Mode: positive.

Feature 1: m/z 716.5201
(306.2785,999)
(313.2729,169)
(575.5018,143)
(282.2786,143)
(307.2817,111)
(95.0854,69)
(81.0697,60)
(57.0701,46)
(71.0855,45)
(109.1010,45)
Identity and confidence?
Peaks explained: 313.2729 C19H37O3+, 306.2785 C20H36NO+. Lipid PE 34:2 (C39H74NO8P, [M+H]+); chains and positions are not fixed. (p = 0.94). Eluted at 533 s.

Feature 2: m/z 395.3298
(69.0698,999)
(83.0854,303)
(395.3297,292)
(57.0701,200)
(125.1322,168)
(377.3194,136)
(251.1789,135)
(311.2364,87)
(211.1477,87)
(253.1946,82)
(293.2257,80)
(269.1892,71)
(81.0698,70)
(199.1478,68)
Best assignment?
Assigned ions: 125.1322 C9H17+, 83.0854 C6H11+, 69.0698 C5H9+, 57.0701 C4H9+. Composition C28H43O+; not identified further. Class: Steroids and steroid derivatives. (p = 1.00). Eluted at 534 s.

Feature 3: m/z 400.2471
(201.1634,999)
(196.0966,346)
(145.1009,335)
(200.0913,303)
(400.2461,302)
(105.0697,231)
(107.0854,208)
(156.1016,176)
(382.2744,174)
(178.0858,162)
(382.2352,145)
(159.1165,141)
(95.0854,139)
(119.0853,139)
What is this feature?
Assigned ions: 201.1634 C15H21+, 196.0966 C10H14NO3+. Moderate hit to Altersetin, C1C(C)CCC2C1C=CC(C=CC=CC)C2(C)C(O)=C1C(=O)C(C(C)O)N=C1O; C24H33NO4 as [M+H]+. The formula is firmer than the structure. Alternative with the same formula: CC=CC=CC1C=CC2CC(C)CCC2C1(C)C(=O)c1c(O)[nH]c(C(C)O)c1O. Belongs to Pyrrolines. Eluted at 535 s.

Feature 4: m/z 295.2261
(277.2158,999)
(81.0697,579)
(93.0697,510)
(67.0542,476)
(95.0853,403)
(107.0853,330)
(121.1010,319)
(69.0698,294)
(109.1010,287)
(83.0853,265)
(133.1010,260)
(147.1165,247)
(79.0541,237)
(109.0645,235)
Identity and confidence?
Main product ions: 277.2158 C18H29O2+, 93.0697 C7H9+, 81.0697 C6H9+. Composition C18H31O3+; not identified further. Possibly formed in the source. (p = 1.00). Eluted at 536 s.

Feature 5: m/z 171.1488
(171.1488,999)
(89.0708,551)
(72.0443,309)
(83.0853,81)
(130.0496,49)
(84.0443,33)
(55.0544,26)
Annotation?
Assigned ions: 89.0708 C3H9N2O+, 84.0443 C4H6NO+, 83.0853 C6H11+, 72.0443 C3H6NO+, 55.0544 C4H7+. C9H19N2O+; most likely C9H18N2O as [M+H]+. No structure assigned. (p = 0.94). Eluted at 537 s.
Chance of each structure for C9H18N2O [M+H]+: 3-Cyclohexyl-1,1-dimethylurea, CN(C)C(=O)NC1CCCCC1 (0.14) | other (0.86)

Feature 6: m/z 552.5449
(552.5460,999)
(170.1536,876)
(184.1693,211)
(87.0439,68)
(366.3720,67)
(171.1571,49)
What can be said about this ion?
Fragment formulas: 184.1693 C11H22NO+, 170.1536 C10H20NO+. C34H70N3O2+; most likely C34H69N3O2 as [M+H]+. No structure assigned. Class: Fatty Acyls. (p = 0.80). Eluted at 537 s.
Chance of each structure for C34H69N3O2 [M+H]+: CCCCCCCCCCCCCCCCCCCC(=O)NCCCCNCCCNC(=O)CCCCCC (in silico) (0.12) | other (0.88)

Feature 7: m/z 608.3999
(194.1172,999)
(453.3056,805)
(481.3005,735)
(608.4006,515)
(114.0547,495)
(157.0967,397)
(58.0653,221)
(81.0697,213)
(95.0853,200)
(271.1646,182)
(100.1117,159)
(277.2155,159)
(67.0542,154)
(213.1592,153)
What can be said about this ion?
Assigned ions: 453.3056 C23H41N4O5+, 194.1172 C11H16NO2+. C31H54N5O7+; most likely C31H53N5O7 as [M+H]+. No structure assigned. Class: Peptidomimetics. (p = 0.95). Eluted at 538 s.
Chance of each structure for C31H53N5O7 [M+H]+: CCC(C)C1NC(=O)C2CCCN2C(=O)C(C(C)CC)OC(=O)CCNC(=O)C(C)N(C)C(=O)C(C(C)CC)N(C)C1=O (0.06) | CCC(C)C1N=C(O)C2CCCN2C(=O)C(CC(C)C)OC(=O)CCN=C(O)C(C)N(C)C(=O)C(C(C)CC)N(C)C1=O (0.06) | other (0.88)

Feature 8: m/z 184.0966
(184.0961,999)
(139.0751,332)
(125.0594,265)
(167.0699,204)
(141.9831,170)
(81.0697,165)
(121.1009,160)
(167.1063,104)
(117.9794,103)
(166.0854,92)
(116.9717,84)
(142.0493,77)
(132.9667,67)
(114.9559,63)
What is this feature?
Fragments: 167.0699 C9H11O3+, 139.0751 C8H11O2+, 125.0594 C7H9O2+. Composition C9H14NO3+; not identified further. (p = 0.99). Eluted at 540 s.

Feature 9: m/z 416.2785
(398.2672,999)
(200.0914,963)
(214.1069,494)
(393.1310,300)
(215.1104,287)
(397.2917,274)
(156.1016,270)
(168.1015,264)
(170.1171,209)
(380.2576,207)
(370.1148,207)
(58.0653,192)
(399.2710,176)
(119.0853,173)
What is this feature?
Fragments: 398.2672 C25H36NO3+, 214.1069 C10H16NO4+, 200.0914 C9H14NO4+, 170.1171 C9H16NO2+, 168.1015 C9H14NO2+, 156.1016 C8H14NO2+. C25H38NO4+; most likely C25H37NO4 as [M+H]+. No structure assigned. (p = 0.96). Eluted at 541 s.
Chance of each structure for C25H37NO4 [M+H]+: CC1CC(C)C2C(C=CC(C3(C)OC3C)C2C(=O)C2=C(O)C(C(C)C)N(C)C2=O)C1 (0.30) | other (0.70)

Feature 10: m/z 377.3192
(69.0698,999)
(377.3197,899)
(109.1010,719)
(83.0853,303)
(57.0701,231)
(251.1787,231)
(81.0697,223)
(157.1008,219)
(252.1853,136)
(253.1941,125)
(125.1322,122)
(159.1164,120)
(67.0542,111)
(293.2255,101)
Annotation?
Composition C28H41+; not identified further. Class: Steroids and steroid derivatives. (p = 1.00). Eluted at 542 s.

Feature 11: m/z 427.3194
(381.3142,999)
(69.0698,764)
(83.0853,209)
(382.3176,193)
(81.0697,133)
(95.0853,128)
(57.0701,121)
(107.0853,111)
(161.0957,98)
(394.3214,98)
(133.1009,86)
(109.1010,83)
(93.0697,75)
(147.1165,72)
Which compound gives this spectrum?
Assigned ions: 381.3142 C27H41O+, 69.0698 C5H9+. C28H43O3+; most likely C28H42O3 as [M+H]+. No structure assigned. Class: Steroids and steroid derivatives. (p = 0.88). Eluted at 542 s.

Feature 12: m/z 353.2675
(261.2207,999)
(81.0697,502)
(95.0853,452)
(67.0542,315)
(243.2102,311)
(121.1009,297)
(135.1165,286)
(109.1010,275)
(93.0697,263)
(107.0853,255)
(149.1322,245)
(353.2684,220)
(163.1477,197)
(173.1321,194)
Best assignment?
Main product ions: 261.2207 C18H29O+, 95.0853 C7H11+, 81.0697 C6H9+, 67.0542 C5H7+. Lipid MG 18:3 (C21H36O4, [M+H]+); chains and positions are not fixed. (p = 0.93). Eluted at 543 s.

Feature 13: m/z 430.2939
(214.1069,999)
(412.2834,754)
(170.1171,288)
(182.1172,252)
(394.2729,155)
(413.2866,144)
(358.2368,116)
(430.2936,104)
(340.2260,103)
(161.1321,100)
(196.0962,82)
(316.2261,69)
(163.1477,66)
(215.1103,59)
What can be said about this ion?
The precursor loses H2O (water) to 412.2834. [M+H]+ of C26H39NO4; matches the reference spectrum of CCC(C)c1c(O)c(C(=O)C2C3C(C)CC(C)CC3C=CC2C2(C)OC2C)c(O)n1C. Eluted at 544 s.

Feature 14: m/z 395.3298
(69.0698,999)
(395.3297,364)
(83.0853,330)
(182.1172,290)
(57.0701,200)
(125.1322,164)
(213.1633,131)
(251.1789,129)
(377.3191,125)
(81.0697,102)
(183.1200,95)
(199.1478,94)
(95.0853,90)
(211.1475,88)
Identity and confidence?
Peaks explained: 83.0853 C6H11+, 69.0698 C5H9+, 57.0701 C4H9+. C28H43O+; most likely C28H42O as [M+H]+. No structure assigned. Class: Steroids and steroid derivatives. (p = 0.76). Eluted at 545 s.
Chance of each structure: CC(C)C(C)C=CC(C)C1CC=C2C3=C(CCC21C)C1(C)CCC(O)CC1=CC3 as [M+H]+ (0.34) | Cerevisterol, CC(C)C(C)C=CC(C)C1CCC2C3=CC(O)C4(O)CC(O)CCC4(C)C3CCC21C as [M+H-2H2O]+ (0.14) | other (0.52)

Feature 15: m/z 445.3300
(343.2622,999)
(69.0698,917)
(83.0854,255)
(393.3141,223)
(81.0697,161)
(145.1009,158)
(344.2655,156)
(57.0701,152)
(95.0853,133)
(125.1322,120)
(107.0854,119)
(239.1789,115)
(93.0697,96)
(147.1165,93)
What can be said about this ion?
Fragments: 343.2622 C23H35O2+, 83.0854 C6H11+, 69.0698 C5H9+. Composition C28H45O4+; not identified further. (p = 0.93). Eluted at 546 s.

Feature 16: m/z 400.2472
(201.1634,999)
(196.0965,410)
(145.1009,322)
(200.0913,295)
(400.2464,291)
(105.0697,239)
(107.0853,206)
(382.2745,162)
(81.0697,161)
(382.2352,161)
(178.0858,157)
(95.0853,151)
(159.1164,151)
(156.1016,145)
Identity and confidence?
Fragment formulas: 201.1634 C15H21+, 200.0913 C9H14NO4+, 196.0965 C10H14NO3+, 145.1009 C11H13+, 107.0853 C8H11+, 105.0697 C8H9+. C24H34NO4+; most likely C24H33NO4 as [M+H]+. No structure assigned. (p = 0.97). Eluted at 547 s.
Chance of each structure for C24H33NO4 [M+H]+: CC=CC=CC1C=CC2CC(C)CCC2C1(C)C(=O)C1C(=O)NC(C(C)O)C1=O (0.17) | CC=CC=CC1C=CC2CC(C)CCC2C1(C)C(=O)C1=C(O)C(CO)N(C)C1=O (in silico) (0.07) | other (0.76)

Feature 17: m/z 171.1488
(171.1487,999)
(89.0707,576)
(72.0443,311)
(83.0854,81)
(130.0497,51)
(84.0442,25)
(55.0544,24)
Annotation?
C9H19N2O+; most likely C9H18N2O as [M+H]+. No structure assigned. (p = 0.93). Eluted at 547 s.
Chance of each structure for C9H18N2O [M+H]+: 3-Cyclohexyl-1,1-dimethylurea, CN(C)C(=O)NC1CCCCC1 (0.14) | other (0.86)

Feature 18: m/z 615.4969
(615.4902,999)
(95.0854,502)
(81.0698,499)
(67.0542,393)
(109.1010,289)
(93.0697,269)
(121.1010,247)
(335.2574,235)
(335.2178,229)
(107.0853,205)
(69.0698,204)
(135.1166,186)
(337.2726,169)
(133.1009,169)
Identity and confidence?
Assigned ions: 335.2574 C21H35O3+, 109.1010 C8H13+, 95.0854 C7H11+, 93.0697 C7H9+, 81.0698 C6H9+, 67.0542 C5H7+. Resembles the [M+H]+ spectrum of DG 36:6 (m/z 613.4827); the precursor differs by +H2. So [M+H]+ of C39H66O5. Probably two more hydrogens (a reduced form); the site is not known. The formula is firmer than the structure. Eluted at 550 s.

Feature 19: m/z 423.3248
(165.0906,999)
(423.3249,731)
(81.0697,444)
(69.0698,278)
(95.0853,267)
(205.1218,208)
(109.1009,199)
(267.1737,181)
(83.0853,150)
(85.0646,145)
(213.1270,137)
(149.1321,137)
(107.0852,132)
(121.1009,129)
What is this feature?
Peaks explained: 205.1218 C13H17O2+, 165.0906 C10H13O2+, 109.1009 C8H13+, 95.0853 C7H11+, 81.0697 C6H9+, 69.0698 C5H9+. Composition C29H43O2+; not identified further. Class: Prenol lipids. (p = 1.00). Eluted at 551 s.
Chance of each structure: Vatiquinone, CC(C)=CCCC(C)=CCCC(C)=CCCC(C)(O)CCC1=C(C)C(=O)C(C)=C(C)C1=O as [M+H-H2O]+ (0.30) | CC(C)=CCCC(C)=CC=CC(C)=CCCC1(C)CCc2c(C)c(O)c(C)c(C)c2O1 as [M+H]+ (0.10) | other (0.60)

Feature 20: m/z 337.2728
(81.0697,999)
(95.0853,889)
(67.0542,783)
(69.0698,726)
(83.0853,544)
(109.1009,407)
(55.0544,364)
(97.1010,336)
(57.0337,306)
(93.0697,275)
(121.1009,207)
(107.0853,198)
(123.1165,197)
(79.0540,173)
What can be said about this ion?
Assigned ions: 95.0853 C7H11+, 81.0697 C6H9+, 69.0698 C5H9+, 67.0542 C5H7+. Composition C21H37O3+; not identified further. (p = 1.00). Eluted at 552 s.

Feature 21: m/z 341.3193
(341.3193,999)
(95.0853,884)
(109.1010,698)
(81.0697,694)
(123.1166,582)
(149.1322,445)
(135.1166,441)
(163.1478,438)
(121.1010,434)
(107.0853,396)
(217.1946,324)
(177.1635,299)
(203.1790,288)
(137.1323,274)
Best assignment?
Peaks explained: 109.1010 C8H13+, 95.0853 C7H11+. Composition C25H41+; not identified further. (p = 1.00). Eluted at 553 s.

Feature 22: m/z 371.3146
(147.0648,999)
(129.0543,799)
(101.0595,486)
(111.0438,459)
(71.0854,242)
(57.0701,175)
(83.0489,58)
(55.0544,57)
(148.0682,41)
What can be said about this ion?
Assigned ions: 147.0648 C6H11O4+, 129.0543 C6H9O3+, 111.0438 C6H7O2+, 101.0595 C5H9O2+, 71.0854 C5H11+, 57.0701 C4H9+. Level 2: Di(2-ethylhexyl) adipate | C22H42O4 | [M+H]+ | CCCCC(CC)COC(=O)CCCCC(=O)OCC(CC)CCCC. Compound class: Lipids and lipid-like molecules > Fatty Acyls. Eluted at 553 s.

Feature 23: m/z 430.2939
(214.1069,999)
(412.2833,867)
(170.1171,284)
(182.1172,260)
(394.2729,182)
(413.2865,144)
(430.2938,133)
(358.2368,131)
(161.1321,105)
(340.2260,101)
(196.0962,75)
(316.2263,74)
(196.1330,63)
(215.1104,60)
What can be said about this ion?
Peaks explained: 412.2833 C26H38NO3+, 214.1069 C10H16NO4+. C26H39NO4, [M+H]+, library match (level 2). SMILES CCC(C)c1c(O)c(C(=O)C2C3C(C)CC(C)CC3C=CC2C2(C)OC2C)c(O)n1C No standard was run, so an isomer is possible. Eluted at 554 s.

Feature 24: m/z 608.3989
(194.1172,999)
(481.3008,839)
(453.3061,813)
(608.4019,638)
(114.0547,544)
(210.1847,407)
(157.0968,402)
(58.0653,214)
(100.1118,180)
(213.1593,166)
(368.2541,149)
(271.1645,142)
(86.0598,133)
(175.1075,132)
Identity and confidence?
Assigned ions: 481.3008 C24H41N4O6+, 453.3061 C23H41N4O5+, 194.1172 C11H16NO2+, 114.0547 C5H8NO2+. C31H54N5O7+; most likely C31H53N5O7 as [M+H]+. No structure assigned. Class: Peptidomimetics. (p = 0.97). Eluted at 555 s.
Chance of each structure for C31H53N5O7 [M+H]+: CCC(C)C1NC(=O)C2CCCN2C(=O)C(C(C)CC)OC(=O)CCNC(=O)C(C)N(C)C(=O)C(C(C)CC)N(C)C1=O (0.07) | CCC(C)C1N=C(O)C2CCCN2C(=O)C(CC(C)C)OC(=O)CCN=C(O)C(C)N(C)C(=O)C(C(C)CC)N(C)C1=O (0.06) | other (0.87)

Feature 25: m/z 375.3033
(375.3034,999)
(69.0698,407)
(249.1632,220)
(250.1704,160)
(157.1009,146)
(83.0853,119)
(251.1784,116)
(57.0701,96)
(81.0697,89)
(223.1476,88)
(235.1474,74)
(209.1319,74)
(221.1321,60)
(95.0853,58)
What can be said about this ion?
Composition C28H39+; not identified further. Another ion of the same compound would help confirm this. (p = 0.92). Eluted at 560 s.

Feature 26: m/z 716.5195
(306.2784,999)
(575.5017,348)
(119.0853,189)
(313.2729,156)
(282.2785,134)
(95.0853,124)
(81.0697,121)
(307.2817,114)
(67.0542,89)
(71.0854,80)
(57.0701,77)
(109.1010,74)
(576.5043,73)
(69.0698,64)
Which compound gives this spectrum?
Fragment formulas: 575.5017 C37H67O4+, 306.2784 C20H36NO+, 119.0853 C9H11+. Level 3: PE 34:2 | C39H74NO8P | [M+H]+. Only the total of carbons and double bonds is known. Eluted at 561 s.

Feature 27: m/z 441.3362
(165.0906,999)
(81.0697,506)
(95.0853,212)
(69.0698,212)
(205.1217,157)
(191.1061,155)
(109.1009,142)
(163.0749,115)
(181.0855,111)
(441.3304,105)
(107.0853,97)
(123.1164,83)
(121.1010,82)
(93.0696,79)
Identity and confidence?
Peaks explained: 165.0906 C10H13O2+, 95.0853 C7H11+, 81.0697 C6H9+, 69.0698 C5H9+. Composition C29H45O3+; not identified further. Class: Prenol lipids. (p = 1.00). Eluted at 561 s.

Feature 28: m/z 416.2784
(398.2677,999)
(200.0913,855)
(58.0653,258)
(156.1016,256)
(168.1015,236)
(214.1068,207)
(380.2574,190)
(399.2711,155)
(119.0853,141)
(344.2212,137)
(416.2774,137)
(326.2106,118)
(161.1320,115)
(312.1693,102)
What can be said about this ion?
Fragment formulas: 398.2677 C25H36NO3+, 200.0913 C9H14NO4+, 168.1015 C9H14NO2+, 156.1016 C8H14NO2+. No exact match. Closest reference: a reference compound, CCC(C)c1c(O)c(C(=O)C2C3C(C)CC(C)CC3C=CC2C2(C)OC2C)c(O)n1C ([M+H]+ 430.2952), shifted by -14.0157 (-CH2). That gives C25H37NO4 ([M+H]+). Treat the relationship as a lead only. Eluted at 563 s.

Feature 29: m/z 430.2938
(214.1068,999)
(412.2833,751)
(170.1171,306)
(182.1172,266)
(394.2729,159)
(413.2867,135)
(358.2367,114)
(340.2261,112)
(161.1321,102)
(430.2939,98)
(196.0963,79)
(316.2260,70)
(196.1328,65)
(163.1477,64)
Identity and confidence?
Peaks explained: 412.2833 C26H38NO3+, 214.1068 C10H16NO4+, 170.1171 C9H16NO2+. C26H39NO4, [M+H]+, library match (level 2). SMILES CCC(C)c1c(O)c(C(=O)C2C3C(C)CC(C)CC3C=CC2C2(C)OC2C)c(O)n1C. Eluted at 565 s.

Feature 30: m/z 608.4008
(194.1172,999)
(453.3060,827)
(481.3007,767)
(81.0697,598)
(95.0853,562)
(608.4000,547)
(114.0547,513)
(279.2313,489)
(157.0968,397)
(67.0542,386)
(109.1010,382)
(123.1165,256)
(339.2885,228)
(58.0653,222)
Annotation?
Peaks explained: 481.3007 C24H41N4O6+, 453.3060 C23H41N4O5+, 194.1172 C11H16NO2+, 114.0547 C5H8NO2+, 95.0853 C7H11+, 81.0697 C6H9+. C31H54N5O7+; most likely C31H53N5O7 as [M+H]+. No structure assigned. Class: Peptidomimetics. (p = 1.00). Eluted at 566 s.
Chance of each structure for C31H53N5O7 [M+H]+: CCC(C)C1NC(=O)C2CCCN2C(=O)C(C(C)CC)OC(=O)CCNC(=O)C(C)N(C)C(=O)C(C(C)CC)N(C)C1=O (0.13) | other (0.87)

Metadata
Sample origin: Alternaria
Instrument: Q Exactive
Material: fungal culture extract
Method: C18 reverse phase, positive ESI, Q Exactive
Time: 3 weeks
Extract: ethyl acetate
Dataset: Chemical and Genetic Fungal Diversity
Keywords: LCMS, ALTERNARIA
Repository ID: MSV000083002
